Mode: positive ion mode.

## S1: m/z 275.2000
275.2005 (0.62) "C18H27O2+ (precursor)"
232.1809 (0.47)
149.0963 (1.00) "C10H13O+"
147.1170 (0.61) "C11H15+"
135.1169 (0.60) "C10H15+"
135.0805 (0.82)
133.1012 (0.46)
125.0961 (0.45)
123.0805 (0.73)
119.0856 (0.55) "C9H11+"
109.1012 (0.49) "C8H13+"
107.0855 (0.50) "C8H11+"
99.0441 (0.62) "C5H7O2+"
93.0699 (0.42) "C7H9+"
Composition C18H27O2+; not identified further. Estimated probability 1.00. RT 3.0 min.

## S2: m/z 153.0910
153.0911 (0.58) "C9H13O2+ (precursor)"
135.0805 (0.22)
125.0960 (0.07)
125.0597 (0.17) "C7H9O2+ (C2H4 lost)"
111.0804 (0.64) "C7H11O+ (C2H2O lost)"
111.0441 (0.28) "C6H7O2+ (C3H6 lost)"
109.0648 (0.14) "C7H9O+ (C2H4O lost)"
107.0856 (0.20) "C8H11+ (CH2O2 lost)"
95.0855 (0.07) "C7H11+ (C2H2O2 lost)"
95.0492 (1.00) "C6H7O+ (C3H6O lost)"
93.0700 (0.22) "C7H9+ (C2H4O2 lost)"
81.0701 (0.07) "C6H9+ (C3H4O2 lost)"
79.0545 (0.08) "C6H7+ (C3H6O2 lost)"
56.9653 (0.09)
Composition C9H13O2+; not identified further. Estimated probability 1.00. RT 3.0 min.

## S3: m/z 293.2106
153.0911 (0.34) "C9H13O2+"
149.0962 (0.34) "C10H13O+"
147.1169 (0.42) "C11H15+"
135.1168 (0.31) "C10H15+"
135.0805 (0.34)
125.0962 (0.44)
123.0805 (0.88)
119.0856 (0.33) "C9H11+"
109.1013 (0.50) "C8H13+"
107.0856 (0.56) "C8H11+"
99.0441 (1.00) "C5H7O2+"
95.0856 (0.39) "C7H11+"
93.0700 (0.37) "C7H9+"
81.0701 (0.37) "C6H9+"
Composition C18H29O3+; not identified further. Estimated probability 1.00. RT 3.0 min.

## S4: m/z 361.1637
361.1628 (0.36) "C20H25O6+ (precursor)"
307.1889 (0.19)
285.1116 (0.32) "C17H17O4+ (C3H8O2 lost)"
189.0911 (0.68) "C12H13O2+"
181.0860 (1.00) "C10H13O3+"
167.0704 (0.57) "C9H11O3+"
163.0754 (0.23) "C10H11O2+"
161.0599 (0.21) "C10H9O2+"
151.0756 (0.20) "C9H11O2+"
125.0961 (0.22)
121.0649 (0.21) "C8H9O+"
99.0442 (0.23) "C5H7O2+"
93.0700 (0.19) "C7H9+"
59.0496 (0.23) "C3H7O+"
Composition C20H25O6+; not identified further. Estimated probability 1.00. RT 3.0 min.

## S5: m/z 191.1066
191.1067 (1.00) "C12H15O2+ (precursor)"
173.1325 (0.21)
173.0962 (0.34) "C12H13O+ (H2O lost)"
163.1119 (0.77) "C11H15O+ (CO lost)"
147.1169 (0.23) "C11H15+ (CO2 lost)"
145.1012 (0.74) "C11H13+ (CH2O2 lost)"
135.1168 (0.18) "C10H15+ (C2O2 lost)"
133.1012 (0.49)
131.0856 (0.33) "C10H11+ (C2H4O2 lost)"
121.1012 (0.22)
119.0856 (0.24) "C9H11+ (C3H4O2 lost)"
109.0648 (0.46) "C7H9O+ (C5H6O lost)"
107.0856 (0.23) "C8H11+ (C4H4O2 lost)"
105.0700 (0.26) "C8H9+ (C4H6O2 lost)"
Composition C12H15O2+; not identified further. Possibly formed in the source. Estimated probability 1.00. RT 3.0 min.

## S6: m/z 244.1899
209.1537 (0.65) "C13H21O2+ (H2O + NH3 lost)"
191.1431 (0.38) "C13H19O+ (2 H2O + NH3 lost)"
191.1068 (0.30)
181.1224 (0.31) "C11H17O2+ (C2H9NO lost)"
173.1326 (0.32) "C13H17+ (H9NO3 lost)"
163.1118 (0.25) "C11H15O+ (C2H11NO2 lost)"
151.1119 (0.31) "C10H15O+ (C3H11NO2 lost)"
143.1068 (1.00) "C8H15O2+"
133.1012 (0.44)
125.0962 (0.42)
123.1169 (0.27) "C9H15+"
119.0856 (0.32) "C9H11+"
111.0441 (0.23) "C6H7O2+"
71.0495 (0.32) "C4H7O+"
C13H26NO3+; most likely C13H22O3 as [M+NH4]+. No structure assigned. Estimated probability 0.94. RT 3.0 min.

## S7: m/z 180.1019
180.1020 (0.95) "C10H14NO2+ (precursor)"
162.0914 (0.83) "C10H12NO+ (H2O lost)"
147.0679 (0.04)
134.0964 (1.00) "C9H12N+ (CH2O2 lost)"
121.0889 (0.03)
120.0808 (0.08) "C8H10N+ (C2H4O2 lost)"
117.0698 (0.03)
106.0651 (0.04) "C7H8N+ (C3H6O2 lost)"
99.0441 (0.26) "C5H7O2+ (C5H7N lost)"
93.0699 (0.04)
56.9653 (0.06)
C10H14NO2+; most likely C10H13NO2 as [M+H]+. No structure assigned. Estimated probability 0.86. RT 3.0 min.

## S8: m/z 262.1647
227.1280 (1.00) "C12H19O4+ (H2O + NH3 lost)"
209.1173 (0.18) "C12H17O3+ (2 H2O + NH3 lost)"
193.0385 (0.06)
191.1068 (0.60) "C12H15O2+ (H9NO3 lost)"
181.1224 (0.43) "C11H17O2+ (CH7NO3 lost)"
175.0279 (0.15)
173.0963 (0.08) "C12H13O+ (H11NO4 lost)"
163.1119 (0.32) "C11H15O+ (CH9NO4 lost)"
153.1275 (0.11) "C10H17O+"
145.1012 (0.06) "C11H13+"
135.1168 (0.07) "C10H15+"
111.0441 (0.27) "C6H7O2+"
109.1013 (0.11) "C8H13+"
67.0546 (0.06) "C5H7+"
C12H24NO5+; most likely C12H20O5 as [M+NH4]+. No structure assigned. Estimated probability 0.98. RT 3.0 min.
Candidates for C12H20O5 [M+NH4]+, with the chance of each: 4-Oxododecanedioic acid, O=C(O)CCCCCCCC(=O)CCC(=O)O: 30%; 6-Oxododecanedioic acid, O=C(O)CCCCCC(=O)CCCCC(=O)O: 4%; none of these: 66%

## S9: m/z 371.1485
341.1385 (0.10) "C20H21O5+ (CH2O lost)"
321.1121 (0.06) "C20H17O4+ (CH6O2 lost)"
309.1114 (0.12) "C19H17O4+ (C2H6O2 lost)"
281.1169 (0.13) "C18H17O3+ (C3H6O3 lost)"
249.0905 (0.06) "C17H13O2+"
229.0747 (0.07)
199.0756 (0.08) "C13H11O2+"
191.0702 (0.08) "C11H11O3+"
187.0754 (0.31) "C12H11O2+"
175.0755 (0.24) "C11H11O2+"
167.0704 (1.00) "C9H11O3+"
161.0598 (0.13) "C10H9O2+"
129.0700 (0.05) "C10H9+"
107.0492 (0.12) "C7H7O+"
Ion formula probably C21H23O6+. Estimated probability 0.88. RT 3.0 min.

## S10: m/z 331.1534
331.1519 (0.54) "C19H23O5+ (precursor)"
287.1273 (0.35) "C17H19O4+ (C2H4O lost)"
285.1115 (0.16) "C17H17O4+ (C2H6O lost)"
255.1015 (0.32) "C16H15O3+ (C3H8O2 lost)"
253.1222 (0.18) "C17H17O2+ (C2H6O3 lost)"
227.1069 (0.37) "C15H15O2+"
213.1120 (0.16) "C11H17O4+"
195.0805 (0.17) "C14H11O+"
189.0912 (0.35) "C12H13O2+"
167.1432 (0.20) "C11H19O+"
163.0755 (0.25) "C10H11O2+"
151.0755 (1.00) "C9H11O2+"
149.0600 (0.19) "C9H9O2+"
137.0598 (0.58) "C8H9O2+"
Composition C19H23O5+; not identified further. Estimated probability 1.00. RT 3.0 min.

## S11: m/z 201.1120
141.0911 (0.46) "C8H13O2+ (C2H4O2 lost)"
137.0964 (0.08) "C9H13O+ (CH2O2 + H2O lost)"
123.0805 (0.22)
119.0857 (0.05) "C9H11+ (CH6O4 lost)"
113.0962 (1.00) "C7H13O+ (C3H4O3 lost)"
109.1013 (0.05) "C8H13+ (C2H4O4 lost)"
99.0806 (0.07) "C6H11O+"
99.0442 (0.06) "C5H7O2+"
97.0649 (0.04)
95.0856 (0.36) "C7H11+"
85.0286 (0.08) "C4H5O2+"
81.0701 (0.16) "C6H9+"
67.0547 (0.04)
57.0340 (0.07) "C3H5O+"
Composition C10H17O4+; not identified further. Estimated probability 1.00. RT 3.0 min.

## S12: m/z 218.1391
201.1121 (0.19) "C10H17O4+ (NH3 lost)"
186.0621 (0.50)
177.0564 (0.10)
164.0489 (0.08)
159.1171 (0.07)
151.0393 (0.09)
141.0911 (1.00) "C8H13O2+ (C2H7NO2 lost)"
123.0805 (0.20)
113.0962 (0.64) "C7H13O+"
99.0441 (0.06) "C5H7O2+"
95.0857 (0.16) "C7H11+"
94.0288 (0.14)
81.0701 (0.09) "C6H9+"
56.9653 (0.06)
C10H20NO4+; most likely C10H16O4 as [M+NH4]+. No structure assigned. Estimated probability 0.99. RT 3.0 min.

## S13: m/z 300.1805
283.1537 (0.47) "C15H23O5+ (NH3 lost)"
265.1434 (1.00) "C15H21O4+ (H2O + NH3 lost)"
247.1329 (0.45) "C15H19O3+ (2 H2O + NH3 lost)"
229.1225 (0.09) "C15H17O2+ (H9NO3 lost)"
223.1331 (0.66) "C13H19O3+ (C2H7NO2 lost)"
205.1225 (0.28) "C13H17O2+ (C2H9NO3 lost)"
187.1120 (0.09) "C13H15O+"
183.1017 (0.60) "C10H15O3+"
165.0912 (0.15) "C10H13O2+"
137.0962 (0.24) "C9H13O+"
107.0492 (0.09) "C7H7O+"
101.0598 (0.20) "C5H9O2+"
99.0441 (0.40) "C5H7O2+"
93.0700 (0.08) "C7H9+"
C15H26NO5+; most likely C15H22O5 as [M+NH4]+. No structure assigned. Estimated probability 0.97. RT 3.0 min.

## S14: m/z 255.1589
255.1586 (0.07) "C14H23O4+ (precursor)"
237.1488 (0.04) "C14H21O3+ (H2O lost)"
209.1537 (0.16) "C13H21O2+ (CH2O2 lost)"
191.1430 (0.04)
169.0861 (1.00) "C9H13O3+ (C5H10O lost)"
151.1118 (0.04) "C10H15O+"
151.0755 (0.11) "C9H11O2+"
141.0911 (0.27) "C8H13O2+"
123.0805 (0.13)
99.0441 (0.08) "C5H7O2+"
95.0856 (0.09) "C7H11+"
81.0702 (0.05) "C6H9+"
71.0495 (0.04) "C4H7O+"
69.0338 (0.05) "C4H5O+"
Composition C14H23O4+; not identified further. Estimated probability 1.00. RT 3.1 min.

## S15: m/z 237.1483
237.1481 (1.00) "C14H21O3+ (precursor)"
219.1381 (0.57) "C14H19O2+ (H2O lost)"
151.0756 (0.61) "C9H11O2+ (C5H10O lost)"
149.0962 (0.28) "C10H13O+ (C4H8O2 lost)"
139.0755 (0.99) "C8H11O2+ (C6H10O lost)"
127.1118 (0.23) "C8H15O+"
123.0805 (0.26)
121.1013 (0.18)
109.0649 (0.17) "C7H9O+"
99.0805 (0.35) "C6H11O+"
95.0856 (0.16) "C7H11+"
93.0700 (0.23) "C7H9+"
81.0701 (0.15) "C6H9+"
71.0495 (0.24) "C4H7O+"
Composition C14H21O3+; not identified further. Estimated probability 1.00. RT 3.1 min.

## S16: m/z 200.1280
200.1281 (0.48) "C10H18NO3+ (precursor)"
172.1333 (0.59) "C9H18NO2+ (CO lost)"
154.1228 (1.00) "C9H16NO+ (CH2O2 lost)"
140.0468 (0.12) "C7H8O3+•"
136.1121 (0.04) "C9H14N+ (CH2O2 + H2O lost)"
128.9508 (0.05)
126.1278 (0.48) "C8H16N+ (C2H2O3 lost)"
113.0961 (0.04) "C7H13O+ (C3H5NO2 lost)"
112.1120 (0.06) "C7H14N+ (C3H4O3 lost)"
95.0856 (0.50) "C7H11+"
95.0493 (0.04) "C6H7O+"
74.0967 (0.04) "C4H12N+"
69.0702 (0.05) "C5H9+"
67.0547 (0.05) "C5H7+"
Composition C10H18NO3+; not identified further. Estimated probability 0.99. RT 3.1 min.

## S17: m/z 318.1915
284.1572 (0.06)
283.1539 (0.71) "C15H23O5+ (H2O + NH3 lost)"
227.1281 (1.00) "C12H19O4+ (C3H9NO2 lost)"
181.1224 (0.12) "C11H17O2+"
163.1120 (0.51) "C11H15O+"
145.1012 (0.14) "C11H13+"
135.1169 (0.28) "C10H15+"
121.1013 (0.09)
119.0856 (0.05) "C9H11+"
107.0857 (0.09) "C8H11+"
107.0492 (0.19) "C7H7O+"
95.0856 (0.14) "C7H11+"
93.0700 (0.09) "C7H9+"
81.0701 (0.07) "C6H9+"
C15H28NO6+; most likely C15H24O6 as [M+NH4]+. No structure assigned. Estimated probability 0.97. RT 3.1 min.

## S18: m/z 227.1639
209.1538 (0.16) "C13H21O2+ (H2O lost)"
151.1120 (0.20) "C10H15O+ (C3H8O2 lost)"
133.1012 (0.13)
127.0755 (1.00) "C7H11O2+"
125.0962 (0.13)
123.0805 (0.20)
109.1013 (0.31) "C8H13+"
107.0856 (0.13) "C8H11+"
99.0805 (0.14)
99.0441 (0.23) "C5H7O2+"
95.0492 (0.12) "C6H7O+"
93.0700 (0.14) "C7H9+"
83.0494 (0.40) "C5H7O+"
71.0495 (0.13) "C4H7O+"
Level 3: related to the [M+H]+ ion of 7-methylidene-10-oxo-4-propan-2-ylundec-5-enoic acid, C=C(C=CC(CCC(=O)O)C(C)C)CCC(C)=O, with -C2H2 (-26.0157 Da). Likely C13H22O3, observed as [M+H]+. The scaffold is a hypothesis. RT 3.1 min.

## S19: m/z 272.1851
237.1487 (1.00) "C14H21O3+ (H2O + NH3 lost)"
219.1380 (0.21) "C14H19O2+ (2 H2O + NH3 lost)"
153.0914 (0.13) "C9H13O2+"
151.1120 (0.14) "C10H15O+"
139.0755 (0.24) "C8H11O2+"
133.1013 (0.27)
127.0755 (0.96) "C7H11O2+"
109.1013 (0.20) "C8H13+"
107.0856 (0.17) "C8H11+"
99.0805 (0.17) "C6H11O+"
99.0442 (0.13) "C5H7O2+"
93.0700 (0.13) "C7H9+"
83.0494 (0.18) "C5H7O+"
81.0702 (0.18) "C6H9+"
Composition C14H26NO4+; not identified further. Estimated probability 0.98. RT 3.1 min.

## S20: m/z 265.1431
265.1429 (1.00) "C15H21O4+ (precursor)"
247.1330 (0.44) "C15H19O3+ (H2O lost)"
205.1226 (0.52) "C13H17O2+ (C2H4O2 lost)"
187.1118 (0.37) "C13H15O+ (C2H6O3 lost)"
183.1017 (0.35) "C10H15O3+ (C5H6O lost)"
165.0912 (0.50) "C10H13O2+"
159.1171 (0.28) "C12H15+"
135.0805 (0.22)
123.0805 (0.35)
119.0857 (0.24) "C9H11+"
109.0649 (0.29) "C7H9O+"
99.0441 (0.68) "C5H7O2+"
93.0700 (0.67) "C7H9+"
85.0650 (0.52) "C5H9O+"
Composition C15H21O4+; not identified further. Estimated probability 1.00. RT 3.1 min.

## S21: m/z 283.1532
283.1521 (0.35) "C15H23O5+ (precursor)"
265.1432 (0.72) "C15H21O4+ (H2O lost)"
247.1329 (0.30) "C15H19O3+ (2 H2O lost)"
227.1280 (1.00) "C12H19O4+ (C3H4O lost)"
163.1119 (0.88) "C11H15O+"
145.1013 (0.37) "C11H13+"
135.1168 (0.59) "C10H15+"
121.1012 (0.23)
109.0649 (0.22) "C7H9O+"
107.0856 (0.27) "C8H11+"
107.0492 (0.96) "C7H7O+"
99.0441 (0.70) "C5H7O2+"
95.0856 (0.31) "C7H11+"
93.0700 (0.41) "C7H9+"
Composition C15H23O5+; not identified further. Estimated probability 1.00. RT 3.1 min.

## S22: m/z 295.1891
276.1955 (0.86)
237.0913 (0.93)
209.1174 (0.57) "C12H17O3+ (C5H10O lost)"
195.1017 (0.86) "C11H15O3+"
167.1068 (1.00) "C10H15O2+"
153.0911 (0.63) "C9H13O2+"
151.1119 (0.48) "C10H15O+"
149.0963 (0.57) "C10H13O+"
125.0962 (0.79)
111.0806 (0.50) "C7H11O+"
109.0649 (0.50) "C7H9O+"
107.0856 (0.52) "C8H11+"
99.0441 (0.58) "C5H7O2+"
93.0700 (0.52) "C7H9+"
Composition C17H27O4+; not identified further. Estimated probability 0.99. RT 3.2 min.

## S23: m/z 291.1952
291.1966 (0.26) "C18H27O3+ (precursor)"
273.1846 (0.44) "C18H25O2+ (H2O lost)"
215.1433 (0.35) "C15H19O+ (C3H8O2 lost)"
163.1119 (0.24) "C11H15O+"
147.1170 (1.00) "C11H15+"
145.1013 (0.39) "C11H13+"
137.0962 (0.43) "C9H13O+"
135.0805 (0.55)
133.1013 (0.35)
119.0856 (0.31) "C9H11+"
109.1013 (0.26) "C8H13+"
109.0649 (0.27) "C7H9O+"
105.0700 (0.27) "C8H9+"
99.0441 (0.65) "C5H7O2+"
Composition C18H27O3+; not identified further. Estimated probability 1.00. RT 3.2 min.

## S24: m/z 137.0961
137.0962 (1.00) "C9H13O+ (precursor)"
122.0727 (0.23) "C8H10O+•"
121.0648 (0.02) "C8H9O+ (CH4 lost)"
119.0857 (0.07) "C9H11+ (H2O lost)"
109.1013 (0.24) "C8H13+ (CO lost)"
109.0651 (0.02) "C7H9O+ (C2H4 lost)"
108.0887 (0.02)
107.0491 (0.01) "C7H7O+ (C2H6 lost)"
95.0857 (0.11) "C7H11+ (C2H2O lost)"
95.0493 (0.02) "C6H7O+ (C3H6 lost)"
93.0700 (0.04) "C7H9+ (C2H4O lost)"
91.0544 (0.03) "C7H7+ (C2H6O lost)"
81.0701 (0.07) "C6H9+ (C3H4O lost)"
67.0546 (0.10) "C5H7+ (C4H6O lost)"
Composition C9H13O+; not identified further. Estimated probability 1.00. RT 3.2 min.

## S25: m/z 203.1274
203.1276 (0.45) "C10H19O4+ (precursor)"
139.1119 (1.00) "C9H15O+ (CH2O2 + H2O lost)"
136.0463 (0.12)
121.1013 (0.96)
111.1170 (0.18) "C8H15+ (C2H4O4 lost)"
97.1013 (0.30) "C7H13+"
97.0649 (0.20) "C6H9O+"
95.0857 (0.19) "C7H11+"
93.0700 (0.32) "C7H9+"
83.0493 (0.12) "C5H7O+"
81.0701 (0.42) "C6H9+"
69.0702 (0.43) "C5H9+"
67.0546 (0.12) "C5H7+"
55.0548 (0.17) "C4H7+"
Formula C10H18O4, ion [M+H]+. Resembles Sebacic acid (C(CCCCCCCC(=O)O)C(=O)O) but not peak for peak; possibly an isomer. Class: Lipids and lipid-like molecules / Fatty Acyls. RT 3.2 min.

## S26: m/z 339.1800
339.1781 (1.00) "C18H27O6+ (precursor)"
275.0567 (0.42)
181.0862 (0.51) "C10H13O3+"
163.0755 (0.63) "C10H11O2+"
153.0912 (0.54) "C9H13O2+"
141.0911 (0.56) "C8H13O2+"
135.0806 (0.46)
125.0962 (0.56)
123.0807 (0.65)
109.0649 (0.57) "C7H9O+"
107.0492 (0.88) "C7H7O+"
99.0442 (0.65) "C5H7O2+"
95.0856 (0.59) "C7H11+"
81.0701 (0.47) "C6H9+"
Composition C18H27O6+; not identified further. Estimated probability 0.92. RT 3.2 min.

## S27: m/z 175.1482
175.1483 (1.00) "C13H19+ (precursor)"
147.1169 (0.08) "C11H15+ (C2H4 lost)"
146.0964 (0.07)
140.0596 (0.11)
133.1013 (0.55)
131.0543 (0.29)
122.0489 (0.12)
119.0856 (0.53) "C9H11+ (C4H8 lost)"
105.0700 (0.14) "C8H9+ (C5H10 lost)"
95.0856 (0.07) "C7H11+ (C6H8 lost)"
83.0857 (0.05) "C6H11+ (C7H8 lost)"
81.0701 (0.09) "C6H9+ (C7H10 lost)"
69.0703 (0.07) "C5H9+"
56.9653 (0.11)
Composition C13H19+; not identified further. Estimated probability 1.00. RT 3.2 min.

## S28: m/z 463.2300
349.1802 (0.12) "C23H25O3+"
307.1689 (0.16)
283.1691 (0.07) "C19H23O2+"
213.1277 (0.09) "C15H17O+"
189.1274 (0.11) "C13H17O+"
187.1118 (0.23) "C13H15O+"
173.0962 (0.13) "C12H13O+"
173.0600 (0.25) "C11H9O2+"
159.0806 (0.08) "C11H11O+"
147.0806 (0.16) "C10H11O+"
145.0649 (0.07) "C10H9O+"
133.0649 (0.17) "C9H9O+"
131.0493 (0.30) "C9H7O+"
107.0493 (1.00) "C7H7O+"
[M+H]+, C25H34O8, OCC1OC(OC(CCCCc2ccc(O)cc2)CCc2ccc(O)cc2)C(O)C(O)C1O, 2-[1,7-bis(4-hydroxyphenyl)heptan-3-yloxy]-6-(hydroxymethyl)oxane-3,4,5-triol [level 2] Regioisomers cannot be ruled out by MS2. RT 3.2 min.

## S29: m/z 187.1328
187.1329 (0.18) "C10H19O3+ (precursor)"
151.1118 (0.08) "C10H15O+ (2 H2O lost)"
133.1013 (0.35)
123.1169 (1.00) "C9H15+ (CH2O2 + H2O lost)"
123.0806 (0.12)
109.1014 (0.11) "C8H13+ (C2H6O3 lost)"
95.0857 (0.11) "C7H11+ (C3H8O3 lost)"
93.0700 (0.15) "C7H9+ (C3H10O3 lost)"
83.0857 (0.27) "C6H11+"
81.0701 (0.53) "C6H9+"
71.0495 (0.09) "C4H7O+"
67.0546 (0.13) "C5H7+"
59.0497 (0.09) "C3H7O+"
55.0548 (0.10) "C4H7+"
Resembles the [M+H]+ spectrum of 3-hydroxy-8-undecenoic acid (CCC=CCCCCC(O)CC(=O)O, m/z 201.1485); the precursor differs by -CH2. That gives C10H18O3 ([M+H]+). The link is tentative. RT 3.2 min.

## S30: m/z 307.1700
307.1671 (0.12) "C21H23O2+ (precursor)"
289.1795 (0.05)
213.1277 (0.17) "C15H17O+ (C6H6O lost)"
189.1275 (0.07) "C13H17O+"
187.1119 (0.33) "C13H15O+"
173.0963 (0.38) "C12H13O+"
171.0806 (0.04)
161.0964 (0.04)
159.0807 (0.22) "C11H11O+"
147.0806 (0.16) "C10H11O+"
133.0649 (0.26) "C9H9O+"
131.0493 (0.80) "C9H7O+"
121.0649 (0.07) "C8H9O+"
107.0492 (1.00) "C7H7O+"
Composition C21H23O2+; not identified further. Estimated probability 0.98. RT 3.2 min.

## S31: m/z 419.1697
383.1496 (0.14)
351.1230 (0.10) "C21H19O5+ (CH8O3 lost)"
343.1181 (0.09) "C19H19O6+ (C3H8O2 lost)"
331.1145 (0.11)
330.1098 (1.00) "C18H18O6+•"
315.0859 (0.53) "C17H15O6+"
247.0968 (0.14) "C14H15O4+"
217.0863 (0.26) "C13H13O3+"
205.0862 (0.26) "C12H13O3+"
187.0755 (0.07) "C12H11O2+"
173.0599 (0.19) "C11H9O2+"
167.0705 (0.66) "C9H11O3+"
159.0807 (0.08)
107.0492 (0.11) "C7H7O+"
C22H26O8, [M+H]+: syringaresinol or an isomer (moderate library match). COc1cc(C2OCC3C(c4cc(OC)c(O)c(OC)c4)OCC23)cc(OC)c1O. RT 3.3 min.

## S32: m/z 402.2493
367.2121 (0.34) "C20H31O6+ (H2O + NH3 lost)"
349.2013 (1.00) "C20H29O5+ (2 H2O + NH3 lost)"
331.1901 (0.50) "C20H27O4+ (H9NO3 lost)"
267.1591 (0.27) "C15H23O4+"
183.1017 (0.65) "C10H15O3+"
165.0913 (0.79) "C10H13O2+"
125.0962 (0.37)
123.0806 (0.51)
109.0649 (0.43) "C7H9O+"
107.0857 (0.34) "C8H11+"
99.0441 (0.97) "C5H7O2+"
95.0856 (0.37) "C7H11+"
93.0700 (0.34) "C7H9+"
85.0650 (0.30) "C5H9O+"
C20H36NO7+; most likely C20H32O7 as [M+NH4]+. No structure assigned. Estimated probability 0.98. RT 3.3 min.

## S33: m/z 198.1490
198.1490 (1.00) "C11H20NO2+ (precursor)"
180.1374 (0.03) "C11H18NO+ (H2O lost)"
179.1068 (0.06)
151.0756 (0.05)
151.0394 (0.04)
140.0469 (0.04)
111.0804 (0.04) "C7H11O+ (C4H9NO lost)"
100.0758 (0.04) "C5H10NO+ (C6H10O lost)"
98.0601 (0.10) "C5H8NO+"
95.0856 (0.10) "C7H11+"
95.0493 (0.04) "C6H7O+"
86.0602 (0.55) "C4H8NO+"
81.0700 (0.03) "C6H9+"
67.0547 (0.04) "C5H7+"
Composition C11H20NO2+; not identified further. Estimated probability 0.99. RT 3.3 min.

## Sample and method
Sample origin: Homo sapiens
Instrument: Q Exactive
Preparation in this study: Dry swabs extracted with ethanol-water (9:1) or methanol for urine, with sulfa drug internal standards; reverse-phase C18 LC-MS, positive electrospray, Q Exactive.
Clinical group: healthy
Extract: ethanol-water (9:1)
Method: C18 positive ESI, Q Exactive
Material: oral cavity
Project: Amerindians UrbanizationGradient
